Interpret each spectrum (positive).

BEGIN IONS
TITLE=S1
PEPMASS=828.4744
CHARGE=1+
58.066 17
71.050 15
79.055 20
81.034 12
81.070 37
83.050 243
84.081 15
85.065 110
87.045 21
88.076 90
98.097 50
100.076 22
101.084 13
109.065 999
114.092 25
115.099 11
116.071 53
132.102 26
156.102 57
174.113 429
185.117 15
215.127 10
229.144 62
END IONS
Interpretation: josamycin, C42H69NO15, [M+H]+, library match (level 2). SMILES O=C(CC(C)C)OC1C(C)OC(OC2C(C)OC(OC3C(CC=O)CC(C)C(O)C=CC=CCC(C)OC(=O)CC(OC(C)=O)C3OC)C(O)C2N(C)C)CC1(C)O Stereochemistry is not determined. Belongs to Organic oxygen compounds > Organooxygen compounds. Retention time: 6.6 min.
Peak assignments: 229.144 = C12H21O4+ from *C1CC(C)(O)C(OC(=O)CC(C)C)C(C)O1; 185.117 = C10H17O3+; 174.113 = C8H16NO3+; 156.102 = C8H14NO2+; 132.102 = C6H14NO2+; 116.071 = C5H10NO2+; 114.092 = C6H12NO+; 109.065 = C7H9O+; 100.076 = C5H10NO+; 98.097 = C6H12N+; 88.076 = C4H10NO+; 87.045 = C4H7O2+; 85.065 = C5H9O+ from *C(=O)CC(C)C; 84.081 = C5H10N+; 83.050 = C5H7O+; 81.070 = C6H9+; 79.055 = C6H7+

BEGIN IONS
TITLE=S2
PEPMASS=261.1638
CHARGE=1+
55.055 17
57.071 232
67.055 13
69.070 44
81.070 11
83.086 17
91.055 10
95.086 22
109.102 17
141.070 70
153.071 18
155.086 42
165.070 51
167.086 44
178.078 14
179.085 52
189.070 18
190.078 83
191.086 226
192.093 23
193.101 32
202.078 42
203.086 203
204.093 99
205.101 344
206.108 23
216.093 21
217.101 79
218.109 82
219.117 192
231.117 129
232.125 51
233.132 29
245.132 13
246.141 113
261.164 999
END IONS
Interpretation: Ion formula C20H21+; adduct and structure open. Retention time: 6.6 min.
Peak assignments: 261.164 = precursor; 246.141 = C19H18+•; 233.132 = C18H17+ loss of C2H4; 232.125 = C18H16+•; 231.117 = C18H15+ loss of C2H6; 219.117 = C17H15+ loss of C3H6; 218.109 = C17H14+•; 217.101 = C17H13+ loss of C3H8; 205.101 = C16H13+ loss of C4H8; 204.093 = C16H12+•; 203.086 = C16H11+ loss of C4H10; 193.101 = C15H13+ loss of C5H8; 191.086 = C15H11+ loss of C5H10; 190.078 = C15H10+•; 189.070 = C15H9+ loss of C5H12; 179.085 = C14H11+ loss of C6H10; 167.086 = C13H11+ loss of C7H10; 165.070 = C13H9+ loss of C7H12; 155.086 = C12H11+; 153.071 = C12H9+; 141.070 = C11H9+; 109.102 = C8H13+; 95.086 = C7H11+; 83.086 = C6H11+; 69.070 = C5H9+; 57.071 = C4H9+; 55.055 = C4H7+

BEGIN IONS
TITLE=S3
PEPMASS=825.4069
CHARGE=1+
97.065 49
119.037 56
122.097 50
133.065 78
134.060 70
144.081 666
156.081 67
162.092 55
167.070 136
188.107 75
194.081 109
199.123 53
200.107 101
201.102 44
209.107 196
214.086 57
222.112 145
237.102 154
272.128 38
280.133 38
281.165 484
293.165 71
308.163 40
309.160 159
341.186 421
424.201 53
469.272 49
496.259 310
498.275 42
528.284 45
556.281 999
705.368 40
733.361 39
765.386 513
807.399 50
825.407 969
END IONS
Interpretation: [M+H]+ of C46H56N4O10; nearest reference OC1(C(=O)OC)C(OC(C)=O)C2(CC)C=CCN3CCC4(c5cc(C6(C(=O)OC)CC(CC(=O)CC)CN(C=O)CCc7c6[nH]c6ccccc76)c(OC)cc5N(C)C14)C32, or a close isomer. Belongs to Plumeran-type alkaloids. Retention time: 6.7 min.
Peak assignments: 825.407 = precursor; 807.399 = C46H55N4O9+ loss of H2O; 765.386 = C44H53N4O8+ loss of C2H4O2; 733.361 = C43H49N4O7+ loss of C3H8O3; 556.281 = C33H38N3O5+; 496.259 = C31H34N3O3+; 469.272 = C27H37N2O5+; 424.201 = C27H26N3O2+; 341.186 = C20H25N2O3+; 309.160 = C19H21N2O2+; 293.165 = C19H21N2O+; 281.165 = C18H21N2O+; 280.133 = C18H18NO2+; 272.128 = C16H18NO3+; 237.102 = C15H13N2O+; 222.112 = C12H16NO3+; 214.086 = C13H12NO2+; 209.107 = C14H13N2+; 201.102 = C12H13N2O+; 200.107 = C13H14NO+; 194.081 = C10H12NO3+; 188.107 = C12H14NO+; 167.070 = C9H11O3+; 162.092 = C10H12NO+; 144.081 = C10H10N+; 134.060 = C8H8NO+; 133.065 = C9H9O+; 122.097 = C8H12N+

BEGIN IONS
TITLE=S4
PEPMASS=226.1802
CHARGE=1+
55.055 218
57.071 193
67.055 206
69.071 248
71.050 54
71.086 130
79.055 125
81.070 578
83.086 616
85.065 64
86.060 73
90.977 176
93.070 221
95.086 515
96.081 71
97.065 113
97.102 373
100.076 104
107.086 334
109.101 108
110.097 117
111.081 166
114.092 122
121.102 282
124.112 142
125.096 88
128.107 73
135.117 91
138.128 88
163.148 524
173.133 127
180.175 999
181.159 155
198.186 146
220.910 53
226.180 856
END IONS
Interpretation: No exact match. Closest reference: FA 13:1;O2 ([M+H-H2O]+ 227.1642), shifted by -0.9840 (+HN -O). Ion formula C13H24NO2+. Likely change: O replaced by NH (such as acid to amide). The link is tentative. Retention time: 6.8 min.
Peak assignments: 226.180 = precursor; 181.159 = C12H21O+ loss of CH3NO; 180.175 = C12H22N+ loss of CH2O2; 163.148 = C12H19+ loss of CH5NO2; 138.128 = C9H16N+ loss of C4H8O2; 135.117 = C10H15+ loss of C3H9NO2; 128.107 = C7H14NO+ loss of C6H10O; 125.096 = C8H13O+; 124.112 = C8H14N+; 121.102 = C9H13+; 114.092 = C6H12NO+; 111.081 = C7H11O+; 110.097 = C7H12N+; 109.101 = C8H13+; 107.086 = C8H11+; 100.076 = C5H10NO+; 97.102 = C7H13+; 97.065 = C6H9O+; 96.081 = C6H10N+; 95.086 = C7H11+; 93.070 = C7H9+; 85.065 = C5H9O+; 83.086 = C6H11+; 81.070 = C6H9+; 79.055 = C6H7+; 71.086 = C5H11+; 71.050 = C4H7O+; 69.071 = C5H9+; 67.055 = C5H7+; 57.071 = C4H9+; 55.055 = C4H7+

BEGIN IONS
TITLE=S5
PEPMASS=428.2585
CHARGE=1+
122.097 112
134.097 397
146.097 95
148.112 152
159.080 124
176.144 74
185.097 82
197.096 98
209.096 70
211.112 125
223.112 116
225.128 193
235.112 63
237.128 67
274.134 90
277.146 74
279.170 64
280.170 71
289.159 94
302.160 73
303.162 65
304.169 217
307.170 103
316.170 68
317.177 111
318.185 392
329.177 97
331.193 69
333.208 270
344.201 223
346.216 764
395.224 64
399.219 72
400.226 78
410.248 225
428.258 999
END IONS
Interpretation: Ion formula C29H34NO2+; adduct and structure open. Likely class: Steroids and steroid derivatives. Retention time: 6.8 min.
Peak assignments: 428.258 = precursor; 410.248 = C29H32NO+ loss of H2O; 400.226 = C27H30NO2+ loss of C2H4; 346.216 = C24H28NO+ loss of C5H6O; 344.201 = C24H26NO+ loss of C5H8O; 333.208 = C23H27NO+•; 329.177 = C23H23NO+•; 318.185 = C22H24NO+; 316.170 = C22H22NO+; 307.170 = C21H23O2+; 304.169 = C21H22NO+; 289.159 = C21H21O+; 280.170 = C19H22NO+; 237.128 = C17H17O+; 235.112 = C17H15O+; 225.128 = C16H17O+; 223.112 = C16H15O+; 211.112 = C15H15O+; 209.096 = C15H13O+; 197.096 = C14H13O+; 185.097 = C13H13O+; 176.144 = C12H18N+; 159.080 = C11H11O+; 148.112 = C10H14N+; 146.097 = C10H12N+; 134.097 = C9H12N+; 122.097 = C8H12N+

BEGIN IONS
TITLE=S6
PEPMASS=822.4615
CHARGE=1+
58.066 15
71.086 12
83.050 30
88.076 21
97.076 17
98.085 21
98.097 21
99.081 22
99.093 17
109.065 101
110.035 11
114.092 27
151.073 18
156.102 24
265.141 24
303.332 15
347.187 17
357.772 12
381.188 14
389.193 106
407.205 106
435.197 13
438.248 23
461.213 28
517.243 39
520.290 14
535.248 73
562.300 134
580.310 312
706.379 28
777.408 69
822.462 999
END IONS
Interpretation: Likely formula C41H69NO14 ([M+Na]+, ion C41H69NNaO14+). Retention time: 6.9 min.
Possible structures for C41H69NO14 [M+Na]+ (probability): Leucomycin A13, CCCCCC(=O)OC1C(C)OC(OC2C(C)OC(OC3C(CC=O)CC(C)C(O)C=CC=CCC(C)OC(=O)CC(O)C3OC)C(O)C2N(C)C)CC1(C)O 43%; COC1C(O)CC(=O)OC(C)CC=CC=CC(O)C(C)CC(CC=O)C1OC1OC(C)C(OC2CC(C)(O)C(OC(=O)CCC(C)C)C(C)O2)C(N(C)C)C1O 7%; CCCCCC(=O)OC1(C)CC(OC2C(C)OC(OC3C(CC=O)CC(C)C(O)C=CC=CCC(C)OC(=O)CC(O)C3OC)C(O)C2N(C)C)OC(C)C1O 5%; not listed 45%
Peak assignments: 822.462 = precursor; 706.379 = C35H57NNaO12+; 580.310 = C28H47NNaO10+; 438.248 = C21H37NNaO7+; 435.197 = C30H27O3+; 407.205 = C20H32NaO7+; 389.193 = C20H30NaO6+; 381.188 = C18H30NaO7+; 265.141 = C13H22NaO4+; 156.102 = C8H14NO2+; 151.073 = C7H12NaO2+; 114.092 = C6H12NO+; 109.065 = C7H9O+; 99.081 = C6H11O+; 98.097 = C6H12N+; 88.076 = C4H10NO+; 83.050 = C5H7O+; 58.066 = C3H8N+

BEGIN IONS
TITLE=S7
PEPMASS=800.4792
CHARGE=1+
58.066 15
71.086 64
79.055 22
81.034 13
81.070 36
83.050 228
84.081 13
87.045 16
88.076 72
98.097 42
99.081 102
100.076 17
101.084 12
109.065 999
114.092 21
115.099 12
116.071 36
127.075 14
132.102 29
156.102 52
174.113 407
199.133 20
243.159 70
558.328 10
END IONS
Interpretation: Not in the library, but it fragments like Turimycin H-5 (COC1C(O)CC(=O)OC(C)CC=CC=CC(O)C(C)CC(CC=O)C1OC1OC(C)C(OC2CC(C)(O)C(OC(=O)CC(C)C)C(C)O2)C(N(C)C)C1O) offset by +14.0157 = +CH2. Ion C41H70NO14+, neutral C41H69NO14. Reads as one more CH2 (methylated form or homolog). Retention time: 6.9 min.
Peak assignments: 558.328 = C28H48NO10+; 243.159 = C13H23O4+; 199.133 = C11H19O3+; 174.113 = C8H16NO3+; 156.102 = C8H14NO2+; 132.102 = C6H14NO2+; 127.075 = C7H11O2+; 116.071 = C5H10NO2+; 114.092 = C6H12NO+; 109.065 = C7H9O+; 100.076 = C5H10NO+; 99.081 = C6H11O+; 98.097 = C6H12N+; 88.076 = C4H10NO+; 87.045 = C4H7O2+; 84.081 = C5H10N+; 83.050 = C5H7O+; 81.070 = C6H9+; 81.034 = C5H5O+; 79.055 = C6H7+; 71.086 = C5H11+; 58.066 = C3H8N+

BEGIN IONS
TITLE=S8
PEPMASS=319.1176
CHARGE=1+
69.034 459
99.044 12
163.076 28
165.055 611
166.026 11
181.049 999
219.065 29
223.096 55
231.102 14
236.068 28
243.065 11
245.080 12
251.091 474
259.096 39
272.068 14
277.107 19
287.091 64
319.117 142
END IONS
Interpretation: [M+H]+ of Dechlorogriseofulvin (C17H18O6); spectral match. COC1=CC(=O)CC(C)C12Oc1cc(OC)cc(OC)c1C2=O. Retention time: 6.9 min.
Peak assignments: 319.117 = precursor; 287.091 = C16H15O5+ loss of CH4O; 277.107 = C15H17O5+ loss of C2H2O; 259.096 = C15H15O4+ loss of C2H4O2; 251.091 = C13H15O5+ loss of C4H4O; 223.096 = C12H15O4+ loss of C5H4O2; 219.065 = C12H11O4+; 181.049 = C9H9O4+; 165.055 = C9H9O3+; 69.034 = C4H5O+

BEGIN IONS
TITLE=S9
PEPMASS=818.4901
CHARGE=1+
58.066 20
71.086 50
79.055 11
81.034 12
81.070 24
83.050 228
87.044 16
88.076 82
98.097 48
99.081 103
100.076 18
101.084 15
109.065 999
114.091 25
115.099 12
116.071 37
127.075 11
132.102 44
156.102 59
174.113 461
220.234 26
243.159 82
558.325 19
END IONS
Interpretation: Ion formula C41H72NO15+; adduct and structure open. Retention time: 6.9 min.
Peak assignments: 243.159 = C13H23O4+; 174.113 = C8H16NO3+; 156.102 = C8H14NO2+; 132.102 = C6H14NO2+; 109.065 = C7H9O+; 99.081 = C6H11O+; 98.097 = C6H12N+; 88.076 = C4H10NO+; 83.050 = C5H7O+; 71.086 = C5H11+

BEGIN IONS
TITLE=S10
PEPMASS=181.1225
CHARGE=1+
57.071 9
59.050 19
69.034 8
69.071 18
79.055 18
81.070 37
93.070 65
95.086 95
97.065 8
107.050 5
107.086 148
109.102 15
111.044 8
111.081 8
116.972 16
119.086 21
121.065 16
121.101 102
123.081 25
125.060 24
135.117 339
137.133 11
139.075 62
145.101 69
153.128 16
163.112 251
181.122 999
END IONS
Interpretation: Dihydroactinidiolide, C11H16O2, [M+H]+, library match (level 2). SMILES C1CCC2(C)OC(=O)C=C2C1(C)C Regioisomers cannot be ruled out by MS2. Class: Organoheterocyclic compounds > Benzofurans. Retention time: 7.0 min.
Peak assignments: 181.122 = precursor; 163.112 = C11H15O+ loss of H2O; 153.128 = C10H17O+ loss of CO; 145.101 = C11H13+ loss of 2 H2O; 139.075 = C8H11O2+ loss of C3H6; 137.133 = C10H17+ loss of CO2; 135.117 = C10H15+ loss of CH2O2; 125.060 = C7H9O2+ loss of C4H8; 123.081 = C8H11O+ loss of C3H6O; 121.101 = C9H13+ loss of C2H4O2; 121.065 = C8H9O+ loss of C3H8O; 119.086 = C9H11+ loss of C2H6O2; 111.044 = C6H7O2+ loss of C5H10; 109.102 = C8H13+ loss of C3H4O2; 107.086 = C8H11+ loss of C3H6O2; 107.050 = C7H7O+ loss of C4H10O; 97.065 = C6H9O+ loss of C5H8O; 95.086 = C7H11+ loss of C4H6O2; 93.070 = C7H9+ loss of C4H8O2; 81.070 = C6H9+; 79.055 = C6H7+; 69.071 = C5H9+; 69.034 = C4H5O+; 59.050 = C3H7O+; 57.071 = C4H9+

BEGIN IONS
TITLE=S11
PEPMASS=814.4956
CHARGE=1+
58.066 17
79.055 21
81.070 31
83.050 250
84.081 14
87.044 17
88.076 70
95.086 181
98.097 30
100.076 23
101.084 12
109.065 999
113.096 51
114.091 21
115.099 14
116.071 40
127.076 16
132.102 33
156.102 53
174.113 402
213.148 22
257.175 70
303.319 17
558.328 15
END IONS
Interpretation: Level 3: related to the [M+H]+ ion of Turimycin H-5, COC1C(O)CC(=O)OC(C)CC=CC=CC(O)C(C)CC(CC=O)C1OC1OC(C)C(OC2CC(C)(O)C(OC(=O)CC(C)C)C(C)O2)C(N(C)C)C1O, with +C2H4 (+28.0313 Da). That gives C42H71NO14 ([M+H]+). Retention time: 7.3 min.
Peak assignments: 558.328 = C28H48NO10+; 257.175 = C14H25O4+; 213.148 = C12H21O3+; 174.113 = C8H16NO3+; 156.102 = C8H14NO2+; 132.102 = C6H14NO2+; 127.076 = C7H11O2+; 116.071 = C5H10NO2+; 114.091 = C6H12NO+; 113.096 = C7H13O+; 109.065 = C7H9O+; 100.076 = C5H10NO+; 98.097 = C6H12N+; 88.076 = C4H10NO+; 87.044 = C4H7O2+; 84.081 = C5H10N+; 83.050 = C5H7O+; 81.070 = C6H9+; 79.055 = C6H7+; 58.066 = C3H8N+

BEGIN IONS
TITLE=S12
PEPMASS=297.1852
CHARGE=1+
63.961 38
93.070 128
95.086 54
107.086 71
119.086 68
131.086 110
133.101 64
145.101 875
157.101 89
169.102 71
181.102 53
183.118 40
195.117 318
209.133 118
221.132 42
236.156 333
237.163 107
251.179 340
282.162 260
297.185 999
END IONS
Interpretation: Ion formula C20H25O2+; adduct and structure open. Likely class: Prenol lipids. Retention time: 7.3 min.
Peak assignments: 297.185 = precursor; 282.162 = C19H22O2+•; 237.163 = C18H21+ loss of C2H4O2; 236.156 = C18H20+•; 221.132 = C17H17+ loss of C3H8O2; 209.133 = C16H17+ loss of C4H8O2; 195.117 = C15H15+; 181.102 = C14H13+; 169.102 = C13H13+; 157.101 = C12H13+; 145.101 = C11H13+; 133.101 = C10H13+; 131.086 = C10H11+; 119.086 = C9H11+; 107.086 = C8H11+; 95.086 = C7H11+; 93.070 = C7H9+

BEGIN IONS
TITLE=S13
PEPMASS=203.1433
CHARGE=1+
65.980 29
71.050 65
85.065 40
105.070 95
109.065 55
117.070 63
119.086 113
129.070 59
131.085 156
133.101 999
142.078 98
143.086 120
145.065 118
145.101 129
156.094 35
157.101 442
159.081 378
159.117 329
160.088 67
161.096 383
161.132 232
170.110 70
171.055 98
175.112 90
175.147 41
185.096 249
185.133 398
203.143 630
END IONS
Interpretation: Ion formula C14H19O+; adduct and structure open. Retention time: 7.5 min.
Peak assignments: 203.143 = precursor; 185.133 = C14H17+ loss of H2O; 175.112 = C12H15O+ loss of C2H4; 161.132 = C12H17+ loss of C2H2O; 161.096 = C11H13O+ loss of C3H6; 159.117 = C12H15+ loss of C2H4O; 159.081 = C11H11O+ loss of C3H8; 157.101 = C12H13+ loss of C2H6O; 145.101 = C11H13+ loss of C3H6O; 145.065 = C10H9O+ loss of C4H10; 143.086 = C11H11+ loss of C3H8O; 133.101 = C10H13+ loss of C4H6O; 131.085 = C10H11+ loss of C4H8O; 129.070 = C10H9+ loss of C4H10O; 119.086 = C9H11+ loss of C5H8O; 117.070 = C9H9+ loss of C5H10O; 109.065 = C7H9O+ loss of C7H10; 105.070 = C8H9+ loss of C6H10O; 85.065 = C5H9O+; 71.050 = C4H7O+

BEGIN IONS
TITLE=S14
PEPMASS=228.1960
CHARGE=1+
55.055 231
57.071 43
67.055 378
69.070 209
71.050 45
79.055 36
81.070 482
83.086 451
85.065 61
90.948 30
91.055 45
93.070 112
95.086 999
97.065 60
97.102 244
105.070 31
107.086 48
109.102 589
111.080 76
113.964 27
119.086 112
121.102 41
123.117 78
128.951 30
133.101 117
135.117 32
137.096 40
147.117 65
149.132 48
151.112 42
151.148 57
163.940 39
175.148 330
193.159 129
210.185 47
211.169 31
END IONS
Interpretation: Ion formula C13H26NO2+; adduct and structure open. Likely class: Fatty Acyls. Retention time: 7.6 min.
Peak assignments: 210.185 = C13H24NO+ loss of H2O; 193.159 = C13H21O+ loss of H2O + NH3; 175.148 = C13H19+ loss of 2 H2O + NH3; 151.148 = C11H19+ loss of C2H7NO2; 151.112 = C10H15O+ loss of C3H11NO; 149.132 = C11H17+ loss of C2H9NO2; 147.117 = C11H15+ loss of C2H11NO2; 133.101 = C10H13+ loss of C3H13NO2; 123.117 = C9H15+; 121.102 = C9H13+; 119.086 = C9H11+; 111.080 = C7H11O+; 109.102 = C8H13+; 107.086 = C8H11+; 97.102 = C7H13+; 97.065 = C6H9O+; 95.086 = C7H11+; 93.070 = C7H9+; 91.055 = C7H7+; 85.065 = C5H9O+; 83.086 = C6H11+; 81.070 = C6H9+; 71.050 = C4H7O+; 69.070 = C5H9+; 67.055 = C5H7+; 57.071 = C4H9+; 55.055 = C4H7+

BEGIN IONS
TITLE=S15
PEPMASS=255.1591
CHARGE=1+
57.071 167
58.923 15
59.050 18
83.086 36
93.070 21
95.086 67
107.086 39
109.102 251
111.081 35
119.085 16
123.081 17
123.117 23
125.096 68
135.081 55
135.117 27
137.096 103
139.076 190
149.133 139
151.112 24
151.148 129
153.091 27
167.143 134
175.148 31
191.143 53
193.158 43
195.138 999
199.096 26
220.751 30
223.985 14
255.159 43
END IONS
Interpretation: Likely formula C14H22O4 ([M+H]+, ion C14H23O4+). Retention time: 7.8 min.
Peak assignments: 255.159 = precursor; 195.138 = C12H19O2+ loss of C2H4O2; 193.158 = C13H21O+ loss of CH2O3; 191.143 = C13H19O+ loss of CH2O2 + H2O; 167.143 = C11H19O+ loss of C3H4O3; 151.148 = C11H19+; 149.133 = C11H17+; 139.076 = C8H11O2+; 137.096 = C9H13O+; 135.081 = C9H11O+; 125.096 = C8H13O+; 109.102 = C8H13+; 95.086 = C7H11+; 57.071 = C4H9+

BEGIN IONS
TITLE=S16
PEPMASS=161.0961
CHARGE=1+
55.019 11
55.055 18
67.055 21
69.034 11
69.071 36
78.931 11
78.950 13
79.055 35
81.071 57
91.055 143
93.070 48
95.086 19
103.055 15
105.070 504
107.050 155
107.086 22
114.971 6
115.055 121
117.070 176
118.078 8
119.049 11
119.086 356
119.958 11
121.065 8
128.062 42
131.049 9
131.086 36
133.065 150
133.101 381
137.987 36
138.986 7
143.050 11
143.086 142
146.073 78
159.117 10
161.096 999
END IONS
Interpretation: Ion formula C11H13O+; adduct and structure open. Retention time: 7.8 min.
Peak assignments: 161.096 = precursor; 146.073 = C10H10O+•; 143.086 = C11H11+ loss of H2O; 133.101 = C10H13+ loss of CO; 133.065 = C9H9O+ loss of C2H4; 131.086 = C10H11+ loss of CH2O; 119.086 = C9H11+ loss of C2H2O; 117.070 = C9H9+ loss of C2H4O; 115.055 = C9H7+ loss of C2H6O; 107.086 = C8H11+ loss of C3H2O; 107.050 = C7H7O+ loss of C4H6; 105.070 = C8H9+ loss of C3H4O; 93.070 = C7H9+ loss of C4H4O; 91.055 = C7H7+ loss of C4H6O; 81.071 = C6H9+ loss of C5H4O; 79.055 = C6H7+ loss of C5H6O; 69.071 = C5H9+ loss of C6H4O; 67.055 = C5H7+ loss of C6H6O

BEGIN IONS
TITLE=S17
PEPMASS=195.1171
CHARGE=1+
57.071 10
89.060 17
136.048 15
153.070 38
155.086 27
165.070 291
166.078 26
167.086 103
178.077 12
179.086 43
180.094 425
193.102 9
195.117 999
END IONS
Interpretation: Ion formula C15H15+; adduct and structure open. Retention time: 7.9 min.
Peak assignments: 195.117 = precursor; 180.094 = C14H12+•; 179.086 = C14H11+ loss of CH4; 167.086 = C13H11+ loss of C2H4; 165.070 = C13H9+ loss of C2H6; 155.086 = C12H11+ loss of C3H4; 153.070 = C12H9+ loss of C3H6

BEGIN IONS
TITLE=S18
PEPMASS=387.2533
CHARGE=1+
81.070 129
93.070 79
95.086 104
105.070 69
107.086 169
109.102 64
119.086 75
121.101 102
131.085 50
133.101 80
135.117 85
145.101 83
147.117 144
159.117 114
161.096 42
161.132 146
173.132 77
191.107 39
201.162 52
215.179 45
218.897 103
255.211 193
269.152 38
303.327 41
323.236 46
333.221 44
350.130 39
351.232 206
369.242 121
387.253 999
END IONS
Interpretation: Level 3: C24H34O4 | [M+H]+ | Bufalin or isomer | c1cc(C2CCC3(O)C4CCC5CC(O)CCC5(C)C4CCC23C)coc1=O. Compound class: Lipids and lipid-like molecules / Steroids and steroid derivatives. Retention time: 8.0 min.
Peak assignments: 387.253 = precursor; 369.242 = C24H33O3+ loss of H2O; 351.232 = C24H31O2+ loss of 2 H2O; 333.221 = C24H29O+ loss of 3 H2O; 255.211 = C19H27+; 215.179 = C16H23+; 173.132 = C13H17+; 161.132 = C12H17+; 161.096 = C11H13O+; 159.117 = C12H15+; 147.117 = C11H15+; 145.101 = C11H13+; 135.117 = C10H15+; 133.101 = C10H13+; 131.085 = C10H11+; 121.101 = C9H13+; 119.086 = C9H11+; 109.102 = C8H13+; 107.086 = C8H11+; 105.070 = C8H9+; 95.086 = C7H11+; 93.070 = C7H9+; 81.070 = C6H9+

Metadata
Acquired on: Q Exactive HF
Preparation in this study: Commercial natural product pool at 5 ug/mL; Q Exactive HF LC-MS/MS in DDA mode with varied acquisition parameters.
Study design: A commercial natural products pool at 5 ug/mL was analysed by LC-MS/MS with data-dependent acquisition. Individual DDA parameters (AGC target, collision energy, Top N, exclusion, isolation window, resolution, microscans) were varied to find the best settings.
Run details: dose: 5 ug/mL; material: commercial natural products pool; method: DDA, Top 3
Study: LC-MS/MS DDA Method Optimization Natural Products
